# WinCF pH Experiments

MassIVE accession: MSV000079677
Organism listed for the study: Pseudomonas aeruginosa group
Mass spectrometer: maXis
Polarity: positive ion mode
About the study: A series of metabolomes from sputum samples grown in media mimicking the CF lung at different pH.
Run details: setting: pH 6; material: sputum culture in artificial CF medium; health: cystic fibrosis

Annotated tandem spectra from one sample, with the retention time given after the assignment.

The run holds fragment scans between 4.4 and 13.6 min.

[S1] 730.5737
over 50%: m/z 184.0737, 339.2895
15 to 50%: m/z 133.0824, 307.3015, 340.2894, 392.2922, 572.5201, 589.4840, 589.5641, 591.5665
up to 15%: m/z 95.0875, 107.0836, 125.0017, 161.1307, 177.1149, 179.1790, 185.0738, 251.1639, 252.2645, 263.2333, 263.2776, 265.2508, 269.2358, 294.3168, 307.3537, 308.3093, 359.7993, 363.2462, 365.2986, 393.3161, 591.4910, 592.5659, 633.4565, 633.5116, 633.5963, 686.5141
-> Assigned ions: 591.5665 C39H75O3+, 589.5641 C36H78O3P+, 339.2895 C21H39O3+. Ion formula C41H81NO7P+; adduct and structure open. Retention time: 10.3 min.

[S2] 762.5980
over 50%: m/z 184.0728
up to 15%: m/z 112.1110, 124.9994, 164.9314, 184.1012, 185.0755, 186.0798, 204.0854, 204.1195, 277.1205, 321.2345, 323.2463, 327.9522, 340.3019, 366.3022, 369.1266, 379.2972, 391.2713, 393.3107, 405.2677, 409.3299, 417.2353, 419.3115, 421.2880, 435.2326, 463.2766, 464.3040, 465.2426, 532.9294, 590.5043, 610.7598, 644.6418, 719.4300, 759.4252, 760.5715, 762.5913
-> PC 34:0, C42H84NO8P, [M+H]+; phosphatidylcholine by its class-specific fragments. Sum composition; the individual chains are not resolved. Retention time: 7.7 min.

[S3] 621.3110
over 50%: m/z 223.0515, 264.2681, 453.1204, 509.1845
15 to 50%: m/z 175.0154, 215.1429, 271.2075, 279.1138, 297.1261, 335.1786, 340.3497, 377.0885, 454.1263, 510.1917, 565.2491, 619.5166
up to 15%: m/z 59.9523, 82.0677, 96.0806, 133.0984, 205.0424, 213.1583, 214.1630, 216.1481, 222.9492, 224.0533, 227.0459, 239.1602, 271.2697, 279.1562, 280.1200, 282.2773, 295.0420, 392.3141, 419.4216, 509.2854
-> Fragment formulas: 509.1845 C25H35O7P2+, 453.1204 C21H27O7P2+, 223.0515 C11H12O3P+. Likely formula C33H50O7P2 ([M+H]+, ion C33H51O7P2+). Retention time: 9.8 min.
Ranked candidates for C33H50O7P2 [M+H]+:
- CC(C)(C)c1ccc(OP2OCC3(CO2)COP(=O)(Oc2ccc(C(C)(C)C)cc2C(C)(C)C)OC3)c(C(C)(C)C)c1 0.34
- not listed 0.66

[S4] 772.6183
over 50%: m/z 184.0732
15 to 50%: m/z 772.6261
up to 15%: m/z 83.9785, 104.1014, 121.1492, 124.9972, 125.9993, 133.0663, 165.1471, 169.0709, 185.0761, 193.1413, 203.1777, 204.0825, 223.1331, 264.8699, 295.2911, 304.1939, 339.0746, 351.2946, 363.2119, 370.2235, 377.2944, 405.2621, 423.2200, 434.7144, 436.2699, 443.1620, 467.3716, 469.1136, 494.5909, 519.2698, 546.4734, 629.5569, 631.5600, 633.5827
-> Main product ions: 633.5827 C41H77O4+, 223.1331 C13H19O3+. [M+H]+ of PC O-36:2, C44H86NO7P (rule-based lipid annotation). Sum composition; the individual chains are not resolved. Retention time: 8.3 min.

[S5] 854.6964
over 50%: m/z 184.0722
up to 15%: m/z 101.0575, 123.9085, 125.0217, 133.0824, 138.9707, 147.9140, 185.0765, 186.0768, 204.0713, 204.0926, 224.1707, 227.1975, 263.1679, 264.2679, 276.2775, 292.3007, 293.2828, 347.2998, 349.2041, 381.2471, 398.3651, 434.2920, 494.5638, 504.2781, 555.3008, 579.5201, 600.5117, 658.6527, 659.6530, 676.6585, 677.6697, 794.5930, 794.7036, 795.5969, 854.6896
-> Assigned ions: 676.6585 C44H86NO3+, 292.3007 C20H38N+, 264.2679 C18H34N+. [M+H]+ of PC O-42:3, C50H96NO7P (rule-based lipid annotation). Retention time: 9.5 min.

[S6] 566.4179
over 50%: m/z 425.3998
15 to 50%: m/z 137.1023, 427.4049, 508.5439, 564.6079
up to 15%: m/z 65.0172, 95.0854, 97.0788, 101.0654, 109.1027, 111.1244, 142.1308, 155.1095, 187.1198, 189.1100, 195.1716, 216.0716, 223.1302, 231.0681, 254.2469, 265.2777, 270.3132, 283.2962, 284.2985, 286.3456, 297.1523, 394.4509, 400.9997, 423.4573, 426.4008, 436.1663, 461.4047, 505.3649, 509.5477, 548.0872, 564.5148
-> Fragments: 425.3998 C27H53O3+, 254.2469 C16H32NO+. [M+H]+ of LPE 24:0, C29H60NO7P (rule-based lipid annotation). Retention time: 9.9 min.

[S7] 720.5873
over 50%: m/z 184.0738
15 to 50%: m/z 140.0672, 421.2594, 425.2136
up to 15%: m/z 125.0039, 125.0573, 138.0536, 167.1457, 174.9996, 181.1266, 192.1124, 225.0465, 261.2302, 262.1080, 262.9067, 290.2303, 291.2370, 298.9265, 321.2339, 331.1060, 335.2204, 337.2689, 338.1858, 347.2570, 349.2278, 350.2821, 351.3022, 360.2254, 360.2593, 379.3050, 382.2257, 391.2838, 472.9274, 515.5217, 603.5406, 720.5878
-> Fragment formulas: 391.2838 C24H39O4+, 338.1858 C18H29NO3P+. ether phosphatidylcholine; PC O-32:0; C40H82NO7P; [M+H]+. Retention time: 8.0 min.

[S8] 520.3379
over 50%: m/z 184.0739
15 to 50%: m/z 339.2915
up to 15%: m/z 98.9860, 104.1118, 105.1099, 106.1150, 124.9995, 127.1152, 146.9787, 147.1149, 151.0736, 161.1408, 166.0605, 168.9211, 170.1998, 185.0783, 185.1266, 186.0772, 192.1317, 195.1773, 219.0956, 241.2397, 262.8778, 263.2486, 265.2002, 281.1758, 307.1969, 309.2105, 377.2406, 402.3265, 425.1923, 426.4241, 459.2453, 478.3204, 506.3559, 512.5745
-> Main product ions: 281.1758 C16H25O4+, 124.9995 C2H6O4P+. Ion formula C26H51NO7P+; adduct and structure open. Retention time: 6.6 min.

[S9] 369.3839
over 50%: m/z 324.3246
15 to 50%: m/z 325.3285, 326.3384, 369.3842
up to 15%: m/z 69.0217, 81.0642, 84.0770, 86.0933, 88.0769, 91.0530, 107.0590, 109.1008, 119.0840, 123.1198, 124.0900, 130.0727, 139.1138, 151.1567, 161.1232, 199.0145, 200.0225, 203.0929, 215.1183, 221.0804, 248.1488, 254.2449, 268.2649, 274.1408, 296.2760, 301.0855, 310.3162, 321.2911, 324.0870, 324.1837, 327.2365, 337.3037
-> Fragment formulas: 324.3246 C21H42NO+, 268.2649 C17H34NO+, 109.1008 C8H13+. Ion formula C23H49N2O+; adduct and structure open. Retention time: 8.0 min.
Ranked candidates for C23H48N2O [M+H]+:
- Stearamidopropyl dimethylamine, CCCCCCCCCCCCCCCCCC(=O)NCCCN(C)C 0.30
- N-[3-(dimethylamino)propyl]-16-methylheptadecanamide, CC(C)CCCCCCCCCCCCCCC(=O)NCCCN(C)C 0.11
- N-[1-(dimethylamino)propan-2-yl]octadecanamide, CCCCCCCCCCCCCCCCCC(=O)NC(C)CN(C)C 0.07
- not listed 0.52

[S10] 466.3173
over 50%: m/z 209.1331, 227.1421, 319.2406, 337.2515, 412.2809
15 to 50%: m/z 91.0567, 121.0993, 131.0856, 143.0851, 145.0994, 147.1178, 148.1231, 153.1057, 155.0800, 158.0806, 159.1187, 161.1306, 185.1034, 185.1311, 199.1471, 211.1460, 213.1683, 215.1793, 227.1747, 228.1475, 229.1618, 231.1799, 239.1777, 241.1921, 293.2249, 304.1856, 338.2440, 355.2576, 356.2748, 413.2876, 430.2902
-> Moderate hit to glycocholic acid, CC12C(O)CC3C(C(O)CC4CC(O)CCC43C)C1CCC2C(C)CCC(=O)NCC(=O)O; C26H43NO6 as [M+H]+. The formula is firmer than the structure. The isomer glycohyocholic acid (CC(CCC(=O)NCC(=O)O)C1CCC2C3C(O)C(O)C4CC(O)CCC4(C)C3CCC12C) fits about as well. Retention time: 4.4 min.

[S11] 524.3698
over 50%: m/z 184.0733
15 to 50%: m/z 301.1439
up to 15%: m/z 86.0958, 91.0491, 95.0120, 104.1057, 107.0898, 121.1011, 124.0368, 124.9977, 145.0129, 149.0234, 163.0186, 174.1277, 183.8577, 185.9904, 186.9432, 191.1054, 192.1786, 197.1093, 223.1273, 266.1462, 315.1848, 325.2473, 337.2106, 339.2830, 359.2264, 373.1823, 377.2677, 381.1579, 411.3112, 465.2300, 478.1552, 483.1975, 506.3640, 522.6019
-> Fragments: 377.2677 C23H37O4+, 191.1054 C12H15O2+, 174.1277 C12H16N+. LPC 18:0, C26H54NO7P, [M+H]+; lysophosphatidylcholine by its class-specific fragments. Branching and the place of the chain on the backbone are not determined. Retention time: 7.2 min.
